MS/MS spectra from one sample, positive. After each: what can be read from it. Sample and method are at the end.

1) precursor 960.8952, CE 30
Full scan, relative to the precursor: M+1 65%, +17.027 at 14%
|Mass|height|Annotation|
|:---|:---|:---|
|689.6451|100||
|575.5025|50|C37H67O4+|
|661.6078|49||
|95.0854|44|C7H11+|
|81.0697|43|C6H9+|
|547.4697|41|C35H63O4+|
|83.0852|34|C6H11+|
|121.1011|25|C9H13+|
|135.1162|24|C10H15+|
|97.1011|23|C7H13+|
|109.1009|22|C8H13+|
|69.0698|22|C5H9+|
|67.0542|21|C5H7+|
|71.0853|20|C5H11+|
|85.1010|16|C6H13+|
|123.1165|15|C9H15+|
|111.1165|15|C8H15+|
|93.0698|14|C7H9+|
Assignment: triacylglycerol; TG 58:2; C61H114O6; [M+NH4]+. Observed at 28.8 min.

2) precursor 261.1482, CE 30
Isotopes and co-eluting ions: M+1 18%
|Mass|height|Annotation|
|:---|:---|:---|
|149.0231|100|C8H5O3+|
|57.0699|19|C4H9+|
|71.0853|15|C5H11+|
|121.0280|4||
Assignment: Composition C16H21O3+; not identified further. Class: Benzene and substituted derivatives. Observed at 28.8 min.

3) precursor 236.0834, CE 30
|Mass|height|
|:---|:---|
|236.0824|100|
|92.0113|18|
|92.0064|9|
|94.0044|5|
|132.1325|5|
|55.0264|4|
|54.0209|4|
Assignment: No confident match or formula. Observed at 28.8 min.

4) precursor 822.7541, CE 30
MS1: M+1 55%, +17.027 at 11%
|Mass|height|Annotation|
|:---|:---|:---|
|549.4847|100|C35H65O4+|
|92.0103|68||
|95.0853|68|C7H11+|
|551.4986|61||
|71.0855|55|C5H11+|
|57.0700|36|C4H9+|
|81.0696|35|C6H9+|
|69.0697|35|C5H9+|
|85.1010|34|C6H13+|
|83.0853|32|C6H11+|
|109.1005|31|C8H13+|
|121.1013|24|C9H13+|
|198.8266|19||
|416.3795|19||
Assignment: Level 3: TG 48:1 | C51H96O6 | [M+NH4]+. Observed at 28.8 min.

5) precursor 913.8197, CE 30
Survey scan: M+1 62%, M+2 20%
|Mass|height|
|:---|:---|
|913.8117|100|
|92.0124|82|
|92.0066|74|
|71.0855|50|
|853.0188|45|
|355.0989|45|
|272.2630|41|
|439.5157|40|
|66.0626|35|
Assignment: No annotation. Observed at 28.8 min.

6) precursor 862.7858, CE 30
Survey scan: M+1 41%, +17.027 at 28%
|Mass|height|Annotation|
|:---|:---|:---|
|95.0850|100|C7H11+|
|85.1011|70|C6H13+|
|121.1011|63|C9H13+|
|509.2650|58||
|97.1014|57|C7H13+|
|81.0696|54|C6H9+|
|92.0108|54||
|83.0852|51|C6H11+|
|71.0856|49|C5H11+|
|574.7943|47||
|266.1274|45||
|111.9804|44||
|87.9354|43||
|96.9243|40||
Assignment: Likely formula C54H100O6 ([M+NH4]+, ion C54H104NO6+). Class: Glycerolipids. Observed at 28.8 min.

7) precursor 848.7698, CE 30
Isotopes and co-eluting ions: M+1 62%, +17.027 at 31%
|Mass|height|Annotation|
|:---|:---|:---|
|575.5018|100|C37H67O4+|
|577.5162|88|C37H69O4+|
|549.4902|78||
|95.0854|61|C7H11+|
|83.0855|53|C6H11+|
|71.0855|46|C5H11+|
|81.0696|39|C6H9+|
|109.1014|37|C8H13+|
|819.5770|34||
|560.2563|29||
|67.0543|28|C5H7+|
|714.3239|28||
|123.1170|27|C9H15+|
|355.9165|24||
|92.0117|21||
Assignment: Likely formula C53H98O6 ([M+NH4]+, ion C53H102NO6+). Observed at 28.9 min.

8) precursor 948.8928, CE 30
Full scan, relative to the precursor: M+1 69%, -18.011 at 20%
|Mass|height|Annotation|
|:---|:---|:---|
|675.6257|100|C44H83O4+|
|88.1116|86||
|661.6050|59||
|95.0853|52|C7H11+|
|81.0696|50|C6H9+|
|565.5167|50|C36H69O4+|
|71.0853|42|C5H11+|
|92.0083|38||
|85.1007|34|C6H13+|
|97.1010|33|C7H13+|
|109.1009|29|C8H13+|
|83.0852|26|C6H11+|
|551.4999|24||
|462.6660|23||
|410.2634|21||
|291.1842|21||
|255.0609|21||
|446.2431|20||
Assignment: Composition C60H118NO6+; not identified further. Class: Glycerolipids. Observed at 28.9 min.

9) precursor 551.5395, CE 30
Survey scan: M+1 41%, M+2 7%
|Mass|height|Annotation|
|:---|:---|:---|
|57.0699|100|C4H9+|
|71.0855|94|C5H11+|
|85.1010|57|C6H13+|
|57.0336|31|C3H5O+|
|92.0124|11||
|95.0854|9|C7H11+|
|92.0065|8||
|99.1165|7|C7H15+|
|67.0542|6|C5H7+|
|231.2773|5||
|83.0852|5|C6H11+|
|93.0366|5||
|131.8518|5||
|81.0695|5|C6H9+|
Assignment: Precursor ion composition C36H71O3+; no structure assigned. Observed at 28.9 min.

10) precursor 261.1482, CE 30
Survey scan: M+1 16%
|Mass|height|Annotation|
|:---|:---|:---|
|149.0230|100|C8H5O3+|
|57.0699|15|C4H9+|
|71.0853|15|C5H11+|
|121.0282|3||
Assignment: Composition C16H21O3+; not identified further. Observed at 28.9 min.

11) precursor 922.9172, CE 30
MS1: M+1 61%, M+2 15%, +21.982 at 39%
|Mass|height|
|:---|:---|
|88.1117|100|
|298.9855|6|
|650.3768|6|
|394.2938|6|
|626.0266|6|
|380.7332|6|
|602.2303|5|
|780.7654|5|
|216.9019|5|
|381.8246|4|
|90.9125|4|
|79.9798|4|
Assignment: Not annotated. Observed at 28.9 min.

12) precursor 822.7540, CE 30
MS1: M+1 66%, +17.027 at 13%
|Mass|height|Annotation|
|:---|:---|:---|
|549.4851|100|C35H65O4+|
|551.5008|43|C35H67O4+|
|95.0854|42|C7H11+|
|81.0698|29|C6H9+|
|57.0698|26|C4H9+|
|109.1010|25|C8H13+|
|71.0854|23|C5H11+|
|83.0852|20|C6H11+|
|85.1011|20|C6H13+|
|69.0696|18|C5H9+|
|563.4962|14||
|67.0542|13|C5H7+|
|97.1010|13|C7H13+|
|739.7388|12||
|92.0103|12||
|135.1162|11|C10H15+|
|798.1634|11||
|66.0902|8||
Assignment: [M+NH4]+ of TG 48:1, C51H96O6 (rule-based lipid annotation). Observed at 29.0 min.

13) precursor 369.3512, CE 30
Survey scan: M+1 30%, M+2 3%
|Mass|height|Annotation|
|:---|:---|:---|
|369.3499|100|C27H45+ precursor|
|161.1319|80|C12H17+|
|147.1165|65|C11H15+|
|95.0854|56|C7H11+|
|109.1011|54|C8H13+|
|135.1162|46|C10H15+|
|81.0698|38|C6H9+|
|175.1482|31|C13H19+|
|107.0855|30|C8H11+|
|69.0697|28|C5H9+|
|215.1781|28|C16H23+|
|83.0855|27|C6H11+|
|121.1006|25|C9H13+|
|133.1012|25|C10H13+|
|92.0116|22||
|123.1167|20|C9H15+|
|163.1474|20|C12H19+|
|149.1326|20|C11H17+|
Assignment: Composition C27H45+; not identified further. Observed at 29.0 min.

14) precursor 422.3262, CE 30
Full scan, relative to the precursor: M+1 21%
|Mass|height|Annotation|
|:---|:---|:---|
|149.0230|100|C8H5O3+|
|71.0852|15|C5H11+|
|167.0337|13|C8H7O4+|
|57.0700|10|C4H9+|
|102.1272|7||
|256.7479|6||
|91.9852|6||
|161.0205|6||
Assignment: Likely formula C25H40O4 ([M+NH4]+, ion C25H44NO4+). Observed at 29.0 min.

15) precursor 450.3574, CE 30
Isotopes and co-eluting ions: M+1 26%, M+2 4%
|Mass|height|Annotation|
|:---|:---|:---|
|60.0808|100|C3H10N+|
|149.0232|9|C8H5O3+|
|92.0108|3||
Assignment: Composition C27H48NO4+; not identified further. Observed at 29.0 min.

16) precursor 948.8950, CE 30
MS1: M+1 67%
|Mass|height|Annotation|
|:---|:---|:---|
|95.0853|100|C7H11+|
|675.6232|95||
|565.5201|87||
|661.6101|72|C43H81O4+|
|71.0856|64|C5H11+|
|81.0699|64|C6H9+|
|92.0112|63||
|109.1013|63|C8H13+|
|83.0853|56|C6H11+|
|689.6412|51|C45H85O4+|
|85.1010|46|C6H13+|
|537.4858|44|C34H65O4+|
|69.0698|41|C5H9+|
|97.1010|41|C7H13+|
|647.5928|40||
|67.0542|31|C5H7+|
|88.1117|27||
|551.5011|23|C35H67O4+|
Assignment: Composition C60H118NO6+; not identified further. Observed at 29.0 min.

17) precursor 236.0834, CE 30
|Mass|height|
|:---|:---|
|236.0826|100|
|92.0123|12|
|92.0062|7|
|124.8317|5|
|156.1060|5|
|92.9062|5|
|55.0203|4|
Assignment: Unassigned. Observed at 29.0 min.

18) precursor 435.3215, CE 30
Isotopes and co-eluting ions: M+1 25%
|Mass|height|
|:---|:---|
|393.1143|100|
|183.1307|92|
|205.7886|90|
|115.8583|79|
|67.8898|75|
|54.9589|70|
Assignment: Not annotated. Observed at 29.0 min.

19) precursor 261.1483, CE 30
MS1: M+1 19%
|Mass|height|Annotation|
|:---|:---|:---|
|149.0225|100|C8H5O3+|
|57.0699|15|C4H9+|
|71.0853|15|C5H11+|
|121.0279|4||
Assignment: Composition C16H21O3+; not identified further. Class: Benzene and substituted derivatives. Observed at 29.1 min.

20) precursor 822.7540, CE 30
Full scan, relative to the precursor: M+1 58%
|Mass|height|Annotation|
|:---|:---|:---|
|549.4838|100||
|95.0854|57|C7H11+|
|551.5005|54|C35H67O4+|
|71.0855|50|C5H11+|
|57.0700|37|C4H9+|
|83.0853|26|C6H11+|
|85.1007|24|C6H13+|
|271.2899|22||
|109.1005|21|C8H13+|
|747.0934|20||
|677.6017|20||
|92.0083|20||
|318.8721|19||
|121.1012|18|C9H13+|
|69.0696|17|C5H9+|
|59.0174|14||
Assignment: [M+NH4]+ of TG 48:1, C51H96O6 (rule-based lipid annotation). Sum composition; the individual chains are not resolved. Observed at 29.1 min.

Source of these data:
Organism or sample type: Mus musculus
Instrument: Thermo Q Exactive Orbitrap
Dose: 100 uM
Strain: 3T3-L1
Genotype: wild type
Material: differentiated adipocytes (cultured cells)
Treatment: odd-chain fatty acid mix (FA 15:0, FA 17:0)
Time: 96 h
Dataset: Quantifying acyl-chain diversity in isobaric compound lipids containing monomethyl branched-chain fatty acids
